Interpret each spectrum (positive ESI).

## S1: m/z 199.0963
69.0699 31 C5H9+
74.0962 9
93.0697 12 C7H9+
96.9609 26
111.1166 15 C8H15+ (loss of C2O4)
114.9714 8
121.0645 12 C8H9O+ (loss of C2H6O3)
128.9505 25
158.9608 13
181.0856 100 C10H13O3+ (loss of H2O)
Call: Ion C10H15O4+, likely [M+H]+ of C10H14O4; structure open. Likely class: Phenols. RT 368 s.

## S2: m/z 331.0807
91.0542 47 C7H7+
123.0438 32 C7H7O2+
137.0597 89 C8H9O2+
149.0594 38 C9H9O2+
165.0545 33 C9H9O3+
181.0491 60 C9H9O4+
193.0489 57 C10H9O4+
221.0435 67 C11H9O5+
253.0853 39 C16H13O3+ (loss of CH2O4)
271.0596 100 C15H11O5+ (loss of C2H4O2)
Call: Composition C17H15O7+; not identified further. RT 524 s.

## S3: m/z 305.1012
69.0698 68 C5H9+
111.1165 54
123.0438 34 C7H7O2+
137.0233 10 C7H5O3+
137.0599 27 C8H9O2+
138.0634 10
145.1009 10 C11H13+
147.0439 32 C9H7O2+
153.0546 100 C8H9O3+
286.2196 17
Call: Composition C16H17O6+; not identified further. RT 557 s.

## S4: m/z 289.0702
111.0439 21 C6H7O2+
123.0438 50 C7H7O2+
127.0387 8 C6H7O3+
135.0438 100 C8H7O2+
139.0388 80 C7H7O3+
149.0232 15 C8H5O3+
151.0388 46 C8H7O3+
163.0389 16 C9H7O3+
231.0645 13 C13H11O4+ (loss of C2H2O2)
259.0598 20 C14H11O5+ (loss of CH2O)
Call: Ion C15H13O6+, likely [M+H]+ of C15H12O6; structure open. RT 467 s.
Structure candidates for C15H12O6 [M+H]+, most likely first: 12% 2-(3,4-dihydroxyphenyl)-2H-chromene-3,5,7-triol, OC1=Cc2c(O)cc(O)cc2OC1c1ccc(O)c(O)c1; 6% Oc1ccc2c(c1)OC1c3c(O)cc(O)cc3OC2C1O; 5% 2-(2,6-dihydroxyphenyl)-5,7-dihydroxy-4H-chromen-3-one, O=C1Cc2c(O)cc(O)cc2OC1c1c(O)cccc1O; 77% something else

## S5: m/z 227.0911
140.0465 61 C7H8O3+•
145.9294 54
151.0390 24 C8H7O3+ (loss of C3H8O2)
155.0701 68 C8H11O3+ (loss of C3H4O2)
160.9912 21
163.9395 46
167.0698 22 C9H11O3+ (loss of C2H4O2)
174.0255 21
181.0491 100 C9H9O4+ (loss of C2H6O)
209.0801 31 C11H13O4+ (loss of H2O)
Call: Ion C11H15O5+, likely [M+H]+ of C11H14O5; structure open. Likely class: Organooxygen compounds. RT 448 s.
Structure candidates for C11H14O5 [M+H]+, most likely first: 24% COc1cc(C(=O)CCO)cc(OC)c1O; 5% 3-hydroxy-1-(3-hydroxy-4,5-dimethoxyphenyl)propan-1-one, COc1cc(C(=O)CCO)cc(O)c1OC; 71% something else

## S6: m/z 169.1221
81.0697 36 C6H9+ (loss of C4H8O2)
93.0334 34
93.0698 58 C7H9+ (loss of C3H8O2)
107.0854 62 C8H11+ (loss of C2H6O2)
109.1011 41 C8H13+ (loss of C2H4O2)
111.0439 33 C6H7O2+ (loss of C4H10)
125.0597 44 C7H9O2+ (loss of C3H8)
128.9506 58
133.1010 100 C10H13+ (loss of 2 H2O)
151.1115 39 C10H15O+ (loss of H2O)
Call: Ion C10H17O2+, likely [M+H]+ of C10H16O2; structure open. RT 506 s.

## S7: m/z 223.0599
97.9687 4
113.9636 9
141.9585 10
149.0232 100 C8H5O3+ (loss of C3H6O2)
150.0266 5
163.0386 5 C9H7O3+ (loss of C2H4O2)
177.0544 9 C10H9O3+ (loss of CH2O2)
190.0259 6
208.0364 11 C10H8O5+•
223.0598 66 C11H11O5+ (precursor)
Call: Ion C11H11O5+, likely [M+H]+ of C11H10O5; structure open. RT 569 s.
Structure candidates for C11H10O5 [M+H]+, most likely first: 5% ethyl 2-(1,3-benzodioxol-5-yl)-2-oxoacetate, CCOC(=O)C(=O)c1ccc2c(c1)OCO2; 4% 2-(2-oxopropoxycarbonyl)benzoic acid, CC(=O)COC(=O)c1ccccc1C(=O)O; 3% 2-(oxiran-2-ylmethoxycarbonyl)benzoic acid, O=C(O)c1ccccc1C(=O)OCC1CO1; 88% something else

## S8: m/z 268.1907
73.0647 5 C4H9O+
98.9840 27
124.0142 5
135.1013 7 C6H15O3+
161.0956 6
163.0753 7
177.0911 59
195.1010 100 C11H15O3+ (loss of C4H11N)
196.1040 7
209.9610 8
Call: Composition C15H26NO3+; not identified further. RT 322 s.

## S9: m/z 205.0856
81.0696 5 C6H9+
87.0439 6 C4H7O2+
107.0855 12 C8H11+ (loss of C4H2O3)
109.1011 7
133.1010 39 C10H13+ (loss of C2O3)
145.9295 13
149.0231 100 C8H5O3+ (loss of C4H8)
151.1116 19
152.1147 5
163.9401 15
Call: Composition C12H13O3+; not identified further. RT 505 s.

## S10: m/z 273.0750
95.0489 18 C6H7O+
123.0439 100 C7H7O2+
140.0466 72 C7H8O3+•
147.0437 11 C9H7O2+
155.0701 56
181.0493 14 C9H9O4+ (loss of C6H4O)
184.0366 49 C8H8O5+•
189.0547 8 C11H9O3+ (loss of C4H4O2)
199.0600 31
273.0757 12 C15H13O5+ (precursor)
Call: Composition C15H13O5+; not identified further. RT 456 s.
Structure candidates, most likely first: 11% epicatechin, Oc1cc(O)c2c(c1)OC(c1ccc(O)c(O)c1)C(O)C2 as [M+H-H2O]+; 5% Oc1ccc2c(c1)OCC1c3c(O)cc(O)cc3OC21 as [M+H]+ (in silico); 84% something else

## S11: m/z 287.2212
64.9966 7
69.0699 100 C5H9+
98.9836 13
107.0494 9 C7H7O+
111.1167 59 C8H15+
119.0853 40 C9H11+
124.9995 15
135.0798 12 C9H11O+
161.0595 8
162.8944 8
Call: [M+H]+ of C16H30O4: 2,2,4-Trimethyl-1,3-pentadienol diisobutyrate, CC(C)C(=O)OCC(C)(C)C(OC(=O)C(C)C)C(C)C. Likely class: Carboxylic acids and derivatives. RT 322 s.
Structure candidates for C16H30O4 [M+H]+, most likely first: 94% 2,2,4-Trimethyl-1,3-pentadienol diisobutyrate, CC(C)C(=O)OCC(C)(C)C(OC(=O)C(C)C)C(C)C; 6% something else

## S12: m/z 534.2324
137.0595 100 C8H9O2+
138.0630 5
147.0438 5 C9H7O2+
149.0595 8 C9H9O2+
161.0594 6 C10H9O2+
167.0703 9 C9H11O3+
179.0699 6 C10H11O3+
271.0959 30 C16H15O4+
285.1130 8
297.1109 13 C18H17O4+
Call: Ion C27H36NO10+, likely [M+NH4]+ of C27H32O10; structure open. Likely class: Dibenzylbutane lignans. RT 497 s.
Structure candidates for C27H32O10 [M+NH4]+, most likely first: 44% COc1cc(C(O)C(CO)Oc2ccc(C(O)C(CO)c3ccc(O)c(OC)c3)cc2OC)ccc1O; 6% COc1cc(C(O)C(CO)Oc2ccc(C(O)C(CO)Oc3ccccc3OC)cc2OC)ccc1O; 50% something else

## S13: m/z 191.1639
57.0701 19 C4H9+
59.0493 100 C3H7O+
73.0646 7 C4H9O+
95.0853 3
101.0595 5 C5H9O2+ (loss of C5H14O)
105.9628 24
119.0492 3
145.1010 5
149.0238 5
149.9525 12
Call: Ion C10H23O3+, likely [M+H]+ of C10H22O3; structure open. Likely class: Organooxygen compounds. RT 484 s.
Structure candidates for C10H22O3 [M+H]+, most likely first: 20% 1-(1-butoxypropan-2-yloxy)propan-2-ol, CCCCOCC(C)OCC(C)O; 4% 2-(2-butoxypropoxy)propan-1-ol, CCCCOC(C)COC(C)CO; 76% something else

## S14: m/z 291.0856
95.0489 2 C6H7O+
119.0490 3 C8H7O+
123.0438 45 C7H7O2+
139.0387 100 C7H7O3+
140.0420 6
147.0437 21 C9H7O2+
161.0594 5 C10H9O2+
165.0544 11 C9H9O3+
179.0697 3 C10H11O3+
207.0648 11 C11H11O4+ (loss of C4H4O2)
Call: C15H14O6, seen as [M+H]+. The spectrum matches epicatechin, Oc1cc(O)c2c(c1)OC(c1ccc(O)c(O)c1)C(O)C2 (MSI level 2). Ambiguous: 3`,4,4`,5,7-Pentahydroxyflavan (Oc1cc(O)c2c(c1)OC(c1ccc(O)c(O)c1)CC2O) fits too. Compound class: Phenylpropanoids and polyketides > Flavonoids. RT 453 s.

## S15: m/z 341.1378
105.0698 8 C8H9+
133.0645 29 C9H9O+
137.0596 100 C8H9O2+
161.0596 48 C10H9O2+
175.0750 29 C11H11O2+
187.0754 43 C12H11O2+
219.0798 17 C16H11O+
251.1052 30
279.1007 15 C18H15O3+ (loss of C2H6O2)
309.1127 6 C19H17O4+ (loss of CH4O)
Call: Composition C20H21O5+; not identified further. RT 535 s.

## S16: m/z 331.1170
91.0540 11 C7H7+
107.0489 30 C7H7O+
123.0434 9 C7H7O2+
137.0594 53 C8H9O2+
163.0748 12 C10H11O2+
165.0546 10 C9H9O3+
177.0542 14 C10H9O3+
181.0491 100 C9H9O4+
207.0647 35 C11H11O4+
313.1059 22 C18H17O5+ (loss of H2O)
Call: Ion C18H19O6+, likely [M+H]+ of C18H18O6; structure open. RT 554 s.

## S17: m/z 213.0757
84.9596 60
96.9608 33
107.0492 57 C7H7O+
126.9717 29
135.0439 30 C8H7O2+ (loss of C2H6O3)
140.0466 100 C7H8O3+•
154.9666 60
155.0701 94 C8H11O3+ (loss of C2H2O2)
163.0390 73 C9H7O3+ (loss of CH6O2)
167.0702 28 C9H11O3+ (loss of CH2O2)
Call: Ion C10H13O5+, likely [M+H]+ of C10H12O5; structure open. RT 361 s.
Structure candidates for C10H12O5 [M+H]+, most likely first: 34% Danielone, COc1cc(C(=O)CO)cc(OC)c1O; 66% something else

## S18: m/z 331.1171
91.0539 37 C7H7+
98.9839 20
123.0439 17 C7H7O2+
137.0594 74 C8H9O2+
149.0229 16 C8H5O3+
149.0597 29 C9H9O2+
161.0593 20 C10H9O2+
165.0544 17 C9H9O3+
181.0492 100 C9H9O4+
253.0850 28 C16H13O3+ (loss of C2H6O3)
Call: Ion C18H19O6+, likely [M+H]+ of C18H18O6; structure open. RT 520 s.

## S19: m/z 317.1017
107.0491 16 C7H7O+
111.0807 15 C7H11O+
121.0647 31 C8H9O+
134.0363 14 C8H6O2+•
137.0602 15 C8H9O2+
149.0594 64 C9H9O2+
150.0673 47 C9H10O2+•
165.0552 10 C9H9O3+
211.0754 13 C14H11O2+
299.0910 100 C17H15O5+ (loss of H2O)
Call: Ion C17H17O6+, likely [M+H]+ of C17H16O6; structure open. RT 505 s.
Structure candidates for C17H16O6 [M+H]+, most likely first: 17% COc1cc(C2Oc3ccc(C=O)cc3OC2CO)ccc1O; 4% 7,3'-Dihydroxy-2',4'-dimethoxyisoflavone, COc1c(C2COc3cc(O)ccc3C2=O)ccc(CO)c1O; 79% something else

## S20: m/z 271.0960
119.0486 28 C8H7O+
159.1168 20
165.0694 73 C13H9+
183.0651 21 C9H11O4+ (loss of C7H4)
183.0807 77 C13H11O+ (loss of C3H4O3)
193.0638 35 C14H9O+ (loss of C2H6O3)
211.0756 100 C14H11O2+ (loss of C2H4O2)
221.0592 30 C15H9O2+ (loss of CH6O2)
225.0738 42
271.0965 60 C16H15O4+ (precursor)
Call: Composition C16H15O4+; not identified further. RT 552 s.

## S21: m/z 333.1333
105.0333 25 C7H5O+
111.8412 6
137.0593 100 C8H9O2+
149.0594 33 C9H9O2+
167.0701 85 C9H11O3+
192.8008 6
Call: Composition C18H21O6+; not identified further. RT 338 s.

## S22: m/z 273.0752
95.0493 8 C6H7O+
107.0855 7
109.1011 7
123.0439 100 C7H7O2+
133.1011 9
145.1013 10
147.0449 6
190.9204 6
201.1627 7
209.0129 7
Call: Composition C15H13O5+; not identified further. RT 495 s.

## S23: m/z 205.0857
57.0699 15 C4H9+
81.0697 14 C6H9+
95.0855 6
121.1011 24 C9H13+ (loss of C3O3)
145.1008 13
147.1165 13
149.0232 100 C8H5O3+ (loss of C4H8)
150.0262 6
159.1167 7
205.0855 13 C12H13O3+ (precursor)
Call: Composition C12H13O3+; not identified further. RT 569 s.

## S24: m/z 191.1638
57.0701 18 C4H9+
59.0493 100 C3H7O+
95.0853 6 C7H11+ (loss of C3H12O3)
101.0596 5 C5H9O2+ (loss of C5H14O)
105.9629 20
121.1010 6 C9H13+ (loss of CH10O3)
135.1170 9
149.0231 16
149.9525 11
173.0957 5
Call: Ion C10H23O3+, likely [M+H]+ of C10H22O3; structure open. Likely class: Organooxygen compounds. RT 538 s.
Structure candidates for C10H22O3 [M+H]+, most likely first: 17% 1-(1-butoxypropan-2-yloxy)propan-2-ol, CCCCOCC(C)OCC(C)O; 3% 3-(3-butoxypropoxy)propan-1-ol, CCCCOCCCOCCCO (in silico); 80% something else

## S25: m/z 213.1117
97.0646 49 C6H9O+
107.0853 60 C8H11+
111.0803 100 C7H11O+
125.0597 51 C7H9O2+ (loss of C4H8O2)
125.0962 31 C8H13O+ (loss of C3H4O3)
135.0803 84 C9H11O+ (loss of C2H6O3)
139.0751 99 C8H11O2+ (loss of C3H6O2)
149.0964 28 C10H13O+ (loss of CH2O2 + H2O)
153.0904 53 C9H13O2+ (loss of C2H4O2)
213.1118 28 C11H17O4+ (precursor)
Call: Composition C11H17O4+; not identified further. RT 557 s.

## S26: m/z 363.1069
123.0438 100 C7H7O2+
124.0473 7
139.0388 8 C7H7O3+
147.0437 30 C9H7O2+
163.0387 50 C9H7O3+
165.0542 32 C9H9O3+
175.0386 4 C10H7O3+
193.0493 52 C10H9O4+
207.0652 8 C11H11O4+
211.0599 9 C10H11O5+
Call: Composition C18H19O8+; not identified further. RT 466 s.

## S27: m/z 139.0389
56.9650 40
65.0387 26 C5H5+ (loss of C2H2O3)
83.0490 32 C5H7O+ (loss of C2O2)
84.9596 36
93.0334 36 C6H5O+ (loss of CH2O2)
93.0698 25
98.9611 44
111.0439 100 C6H7O2+ (loss of CO)
121.0283 17 C7H5O2+ (loss of H2O)
139.0388 40 C7H7O3+ (precursor)
Call: Composition C7H7O3+; not identified further. RT 289 s.

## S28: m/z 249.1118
118.0775 25 C9H10+•
131.0853 10 C10H11+
159.0803 19 C11H11O+ (loss of C3H6O3)
160.1245 7
161.0958 100 C11H13O+ (loss of C3H4O3)
162.0993 5
187.0750 11 C12H11O2+ (loss of C2H6O2)
189.0910 10 C12H13O2+ (loss of C2H4O2)
204.0779 8
249.1118 45 C14H17O4+ (precursor)
Call: Composition C14H17O4+; not identified further. RT 527 s.

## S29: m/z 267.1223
98.9839 10
131.0852 11 C10H11+
159.0800 25 C11H11O+
161.0959 9 C11H13O+
187.0750 20 C12H11O2+ (loss of C2H8O3)
189.0903 14 C12H13O2+ (loss of C2H6O3)
204.0770 11 C12H12O3+•
231.1016 9 C14H15O3+ (loss of 2 H2O)
231.1375 8
249.1115 100 C14H17O4+ (loss of H2O)
Call: Composition C14H19O5+; not identified further. RT 516 s.

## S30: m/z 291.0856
95.0490 2 C6H7O+
119.0491 3 C8H7O+
123.0438 45 C7H7O2+
139.0387 100 C7H7O3+
140.0421 3
147.0438 21 C9H7O2+
161.0595 4 C10H9O2+
165.0544 12 C9H9O3+
179.0700 3 C10H11O3+
207.0649 11 C11H11O4+ (loss of C4H4O2)
Call: [M+H]+, C15H14O6, Oc1cc(O)c2c(c1)OC(c1ccc(O)c(O)c1)C(O)C2, epicatechin [level 2] The spectrum does not separate it from 3`,4,4`,5,7-Pentahydroxyflavan (Oc1cc(O)c2c(c1)OC(c1ccc(O)c(O)c1)CC2O). Belongs to Phenylpropanoids and polyketides / Flavonoids. RT 484 s.

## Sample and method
Listed for the study as a whole: Aspergillaceae sp., Meruliaceae sp.
Instrument: Q Exactive Plus
Extract: 50/50 methanol/water
Material: unwetted wood shavings
Title: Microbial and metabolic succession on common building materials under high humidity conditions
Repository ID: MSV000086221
